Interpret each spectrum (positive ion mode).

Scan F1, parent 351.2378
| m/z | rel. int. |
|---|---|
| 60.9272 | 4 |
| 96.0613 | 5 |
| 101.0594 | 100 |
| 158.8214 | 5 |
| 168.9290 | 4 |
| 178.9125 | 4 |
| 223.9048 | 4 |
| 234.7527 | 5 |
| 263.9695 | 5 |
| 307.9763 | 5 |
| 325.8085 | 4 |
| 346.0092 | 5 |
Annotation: The ion is C17H35O7+. Another ion of the same compound would help confirm this. Confidence 0.95. Eluted at 391 s.

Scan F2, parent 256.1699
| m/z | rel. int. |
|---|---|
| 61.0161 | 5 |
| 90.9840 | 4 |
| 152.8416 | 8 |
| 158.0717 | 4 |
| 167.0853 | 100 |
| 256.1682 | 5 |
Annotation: The ion is C17H22NO+. Likely class: Benzene and substituted derivatives. Confidence 0.92. Eluted at 402 s.

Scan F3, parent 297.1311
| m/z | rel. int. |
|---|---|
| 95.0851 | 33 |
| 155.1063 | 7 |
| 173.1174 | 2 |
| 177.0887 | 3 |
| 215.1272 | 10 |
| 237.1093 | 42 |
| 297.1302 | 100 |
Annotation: Fragment formulas: 237.1093 C11H18NaO4+, 215.1272 C11H19O4+, 95.0851 C7H11+. C13H22NaO6+; most likely C13H22O6 as [M+Na]+. No structure assigned. Likely class: Carboxylic acids and derivatives. Confidence 1.00. Eluted at 420 s.
Chance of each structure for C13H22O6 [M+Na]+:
4,7-diacetyloxyheptyl acetate, CC(=O)OCCCC(CCCOC(C)=O)OC(C)=O 0.04
2,2-bis(acetyloxymethyl)pentyl acetate, CCCC(COC(C)=O)(COC(C)=O)COC(C)=O 0.04
(3,5-diacetyloxy-2,4-dimethylpentyl) acetate, CC(=O)OCC(C)C(OC(C)=O)C(C)COC(C)=O 0.04
CCCCC(OC(C)=O)C(COC(C)=O)OC(C)=O (in silico) 0.03
not listed 0.85

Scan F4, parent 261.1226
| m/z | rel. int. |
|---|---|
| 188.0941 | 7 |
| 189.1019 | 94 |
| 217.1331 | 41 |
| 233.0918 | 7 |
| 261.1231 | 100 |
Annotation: Peaks explained: 217.1331 C13H17N2O+, 189.1019 C11H13N2O+. C14H17N2O3+; most likely C14H16N2O3 as [M+H]+. No structure assigned. Likely class: Azoles. Confidence 0.94. Eluted at 446 s.

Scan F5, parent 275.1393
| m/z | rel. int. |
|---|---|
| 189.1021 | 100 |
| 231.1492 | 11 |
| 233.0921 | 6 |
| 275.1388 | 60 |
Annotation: Fragment formulas: 233.0921 C12H13N2O3+, 231.1492 C14H19N2O+, 189.1021 C11H13N2O+. The ion is C15H19N2O3+. Confidence 0.99. Eluted at 493 s.

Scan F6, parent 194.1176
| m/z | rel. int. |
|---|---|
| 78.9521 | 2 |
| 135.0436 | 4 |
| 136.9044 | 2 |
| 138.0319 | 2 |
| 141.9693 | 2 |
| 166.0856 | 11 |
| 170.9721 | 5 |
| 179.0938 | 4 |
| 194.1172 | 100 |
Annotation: C11H16NO2+; most likely C11H15NO2 as [M+H]+. No structure assigned. Confidence 0.94. Eluted at 498 s.

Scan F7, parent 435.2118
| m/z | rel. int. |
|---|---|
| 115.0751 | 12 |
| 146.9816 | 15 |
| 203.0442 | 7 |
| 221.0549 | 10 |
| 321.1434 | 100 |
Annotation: Fragments: 321.1434 C12H27NaO6P+, 146.9816 C2H5NaO4P+. C18H37NaO8P+; most likely C18H37O8P as [M+Na]+. No structure assigned. Likely class: Organic phosphoric acids and derivatives. Confidence 0.98. Eluted at 555 s.
Chance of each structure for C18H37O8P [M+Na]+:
bis(2-butoxyethyl) 2-(4-oxobutoxy)ethyl phosphate, CCCCOCCOP(=O)(OCCOCCCC)OCCOCCCC=O 0.11
CCCCOCCOP(=O)(OCCOCCCC)OCCOC(=O)CCC (in silico) 0.08
CCCCOCCOP(=O)(OCCOCCCC)OCCOC(=O)C(C)C (in silico) 0.03
not listed 0.78

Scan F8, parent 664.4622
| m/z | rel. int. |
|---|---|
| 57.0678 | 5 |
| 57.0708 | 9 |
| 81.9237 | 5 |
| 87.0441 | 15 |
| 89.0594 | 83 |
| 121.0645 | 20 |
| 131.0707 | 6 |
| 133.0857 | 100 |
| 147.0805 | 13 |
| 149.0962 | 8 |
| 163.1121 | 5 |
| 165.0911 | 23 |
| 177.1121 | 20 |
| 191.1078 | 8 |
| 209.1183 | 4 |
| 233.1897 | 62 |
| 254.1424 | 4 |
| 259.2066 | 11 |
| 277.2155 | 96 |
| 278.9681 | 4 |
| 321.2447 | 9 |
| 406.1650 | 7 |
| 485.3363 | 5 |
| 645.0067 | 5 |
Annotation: C34H66NO11+; most likely C34H62O11 as [M+NH4]+. No structure assigned. Confidence 0.96. Eluted at 570 s.
Chance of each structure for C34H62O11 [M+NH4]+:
Oxtoxynol-10, CC(C)(C)CC(C)(C)c1ccc(OCCOCCOCCOCCOCCOCCOCCOCCOCCOCCO)cc1 0.48
CCCCCCCCc1ccc(OCCOCCOCCOCCOCCOCCOCCOCCOCCOCCO)cc1 0.10
not listed 0.42

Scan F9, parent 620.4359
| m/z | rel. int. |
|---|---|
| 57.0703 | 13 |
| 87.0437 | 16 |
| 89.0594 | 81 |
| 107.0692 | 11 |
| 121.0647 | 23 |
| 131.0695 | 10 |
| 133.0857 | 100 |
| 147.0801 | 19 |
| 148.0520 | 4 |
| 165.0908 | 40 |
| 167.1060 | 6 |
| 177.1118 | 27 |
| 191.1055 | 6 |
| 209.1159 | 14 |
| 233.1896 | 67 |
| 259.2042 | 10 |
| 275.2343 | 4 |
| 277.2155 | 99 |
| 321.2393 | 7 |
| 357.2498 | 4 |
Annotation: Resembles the [M+NH4]+ spectrum of Nonoxynol-9 (CCCCCCCCCc1ccc(OCCOCCOCCOCCOCCOCCOCCOCCOCCO)cc1, m/z 634.4525); the precursor differs by -CH2. That gives C32H58O10 ([M+NH4]+). Probably one CH2 fewer (demethylated form or lower homolog); the site is not known. The link is tentative. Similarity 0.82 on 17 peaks. Eluted at 571 s.

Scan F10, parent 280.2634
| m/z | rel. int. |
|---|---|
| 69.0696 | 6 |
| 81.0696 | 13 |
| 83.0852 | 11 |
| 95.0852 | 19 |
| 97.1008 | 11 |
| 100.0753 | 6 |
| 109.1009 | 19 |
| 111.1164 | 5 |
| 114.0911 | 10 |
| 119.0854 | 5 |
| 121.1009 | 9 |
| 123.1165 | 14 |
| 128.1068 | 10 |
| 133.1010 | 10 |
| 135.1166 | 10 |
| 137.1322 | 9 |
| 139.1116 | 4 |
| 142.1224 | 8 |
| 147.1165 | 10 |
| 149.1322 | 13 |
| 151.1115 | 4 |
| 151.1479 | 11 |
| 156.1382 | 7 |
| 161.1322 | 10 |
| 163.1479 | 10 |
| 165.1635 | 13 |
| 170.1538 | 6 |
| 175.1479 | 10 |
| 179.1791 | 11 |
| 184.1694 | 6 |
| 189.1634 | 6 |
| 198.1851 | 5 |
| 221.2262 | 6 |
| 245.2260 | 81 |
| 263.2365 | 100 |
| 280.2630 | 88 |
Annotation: Peaks explained: 263.2365 C18H31O+, 245.2260 C18H29+, 109.1009 C8H13+, 95.0852 C7H11+. The ion is C18H34NO+. Confidence 1.00. Eluted at 611 s.

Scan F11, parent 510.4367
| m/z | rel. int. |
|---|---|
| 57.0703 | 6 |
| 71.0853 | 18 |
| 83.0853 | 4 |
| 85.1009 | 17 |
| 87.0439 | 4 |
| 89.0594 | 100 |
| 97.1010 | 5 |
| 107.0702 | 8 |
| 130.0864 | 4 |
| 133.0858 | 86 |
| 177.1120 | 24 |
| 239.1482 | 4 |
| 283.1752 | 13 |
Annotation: C27H60NO7+; most likely C27H56O7 as [M+NH4]+. No structure assigned. Likely class: Organooxygen compounds. Confidence 0.97. Eluted at 656 s.
Chance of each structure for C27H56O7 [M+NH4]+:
CCCCCCCCCCCCCCCOCCOCCOCCOCCOCCOCCO 0.50
not listed 0.50

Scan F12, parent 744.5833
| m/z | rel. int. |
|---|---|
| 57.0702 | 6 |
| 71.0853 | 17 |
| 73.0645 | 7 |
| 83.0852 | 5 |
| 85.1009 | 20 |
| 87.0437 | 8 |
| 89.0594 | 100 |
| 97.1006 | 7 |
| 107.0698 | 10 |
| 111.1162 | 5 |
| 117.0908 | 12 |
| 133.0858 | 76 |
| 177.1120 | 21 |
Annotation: C38H82NO12+; most likely C38H78O12 as [M+NH4]+. No structure assigned. Likely class: Organooxygen compounds. Confidence 0.98. Eluted at 665 s.
Chance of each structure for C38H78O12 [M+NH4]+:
CCCCCCCCCCCCCCCCOCCOCCOCCOCCOCCOCCOCCOCCOCCOCCOCCO 0.44
not listed 0.56

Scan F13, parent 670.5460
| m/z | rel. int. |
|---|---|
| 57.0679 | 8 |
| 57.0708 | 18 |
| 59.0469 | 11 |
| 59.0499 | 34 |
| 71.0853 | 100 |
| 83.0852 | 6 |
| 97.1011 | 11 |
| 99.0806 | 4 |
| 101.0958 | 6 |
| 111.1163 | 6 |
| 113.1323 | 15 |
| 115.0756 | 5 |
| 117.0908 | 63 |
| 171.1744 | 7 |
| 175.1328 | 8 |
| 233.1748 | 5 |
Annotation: Assigned ions: 175.1328 C9H19O3+, 117.0908 C6H13O2+, 113.1323 C8H17+, 97.1011 C7H13+, 71.0853 C5H11+, 59.0499 C3H7O+. C35H76NO10+; most likely C35H72O10 as [M+NH4]+. No structure assigned. Likely class: Organooxygen compounds. Confidence 0.95. Eluted at 667 s.
Chance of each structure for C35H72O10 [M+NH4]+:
CCCCCCCCOCC(C)OCC(C)OCC(C)OCC(C)OCC(C)OCC(C)OCC(C)OCC(C)OCC(C)O (in silico) 0.16
not listed 0.84

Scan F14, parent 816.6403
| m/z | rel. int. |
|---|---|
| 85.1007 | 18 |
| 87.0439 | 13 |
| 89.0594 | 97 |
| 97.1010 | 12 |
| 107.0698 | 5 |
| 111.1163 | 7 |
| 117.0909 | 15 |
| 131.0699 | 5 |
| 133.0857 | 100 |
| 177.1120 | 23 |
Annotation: Fragment formulas: 133.0857 C6H13O3+, 89.0594 C4H9O2+. C42H90NO13+; most likely C42H86O13 as [M+NH4]+. No structure assigned. Likely class: Organooxygen compounds. Confidence 0.93. Eluted at 695 s.
Chance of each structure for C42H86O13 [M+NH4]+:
CCCCCCCCCCCCCCCCCCOCCOCCOCCOCCOCCOCCOCCOCCOCCOCCOCCOCCO 0.49
not listed 0.51

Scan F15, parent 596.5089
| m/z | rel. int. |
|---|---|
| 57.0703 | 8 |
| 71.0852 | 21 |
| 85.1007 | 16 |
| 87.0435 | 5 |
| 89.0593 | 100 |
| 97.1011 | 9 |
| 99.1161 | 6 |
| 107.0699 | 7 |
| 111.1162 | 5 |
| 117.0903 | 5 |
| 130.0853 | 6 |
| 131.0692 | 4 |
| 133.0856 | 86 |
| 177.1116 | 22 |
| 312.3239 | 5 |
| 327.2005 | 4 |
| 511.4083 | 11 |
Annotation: C32H70NO8+; most likely C32H66O8 as [M+NH4]+. No structure assigned. Likely class: Organooxygen compounds. Confidence 0.96. Eluted at 701 s.
Chance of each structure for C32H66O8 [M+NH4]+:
CCCCCCCCCCCCCCCCCCOCCOCCOCCOCCOCCOCCOCCO 0.30
not listed 0.70

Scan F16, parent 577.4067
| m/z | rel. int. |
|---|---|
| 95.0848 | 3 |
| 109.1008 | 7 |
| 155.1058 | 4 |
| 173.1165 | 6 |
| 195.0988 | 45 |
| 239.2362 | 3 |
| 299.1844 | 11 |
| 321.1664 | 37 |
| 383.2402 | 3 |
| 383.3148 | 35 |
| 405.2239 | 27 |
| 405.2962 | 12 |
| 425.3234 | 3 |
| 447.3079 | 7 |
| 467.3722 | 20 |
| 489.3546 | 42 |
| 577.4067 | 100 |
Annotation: C32H58NaO7+; most likely C32H58O7 as [M+Na]+. No structure assigned. Likely class: Glycerolipids. Confidence 0.98. Eluted at 709 s.

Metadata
MS platform: LTQ Orbitrap Elite
Run type: blank
Dataset: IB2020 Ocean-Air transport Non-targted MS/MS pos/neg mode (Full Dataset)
